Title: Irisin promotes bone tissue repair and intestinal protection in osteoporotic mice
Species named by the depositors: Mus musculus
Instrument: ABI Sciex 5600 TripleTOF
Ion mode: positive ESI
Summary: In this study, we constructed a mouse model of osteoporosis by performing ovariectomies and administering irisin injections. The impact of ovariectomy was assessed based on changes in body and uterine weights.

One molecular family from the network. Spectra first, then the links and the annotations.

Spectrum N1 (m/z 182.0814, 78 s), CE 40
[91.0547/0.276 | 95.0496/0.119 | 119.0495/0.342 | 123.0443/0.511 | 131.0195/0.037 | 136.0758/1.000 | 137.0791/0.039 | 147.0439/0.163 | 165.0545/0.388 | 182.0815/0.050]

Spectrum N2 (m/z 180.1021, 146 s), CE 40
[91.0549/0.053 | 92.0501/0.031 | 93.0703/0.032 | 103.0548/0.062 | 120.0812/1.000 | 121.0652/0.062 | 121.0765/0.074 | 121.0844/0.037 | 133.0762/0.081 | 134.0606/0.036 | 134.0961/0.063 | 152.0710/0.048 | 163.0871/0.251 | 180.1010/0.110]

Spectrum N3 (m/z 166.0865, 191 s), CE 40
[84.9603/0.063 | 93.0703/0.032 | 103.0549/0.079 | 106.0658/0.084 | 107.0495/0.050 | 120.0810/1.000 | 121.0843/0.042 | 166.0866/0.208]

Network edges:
N1 - N3: 15.9950 (+O)
N2 - N3: 14.0156 (+CH2)

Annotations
N3: Fragment formulas: 120.0810 C8H10N+, 107.0495 C7H7O+, 103.0549 C8H7+, 93.0703 C7H9+. Neutral formula C9H11NO2 ([M+H]+); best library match Phenylalanine, SMILES NC(Cc1ccccc1)C(=O)O. (Organic acids and derivatives > Carboxylic acids and derivatives)
N1: Main product ions: 165.0545 C9H9O3+, 136.0758 C8H10NO+, 123.0443 C7H7O2+. Composition C9H12NO3+; not identified further. Likely class: Carboxylic acids and derivatives. (p = 1.00)
N2: Main product ions: 134.0961 C9H12N+, 121.0652 C8H9O+, 120.0812 C8H10N+, 103.0548 C8H7+. Composition C10H14NO2+; not identified further. (p = 1.00)
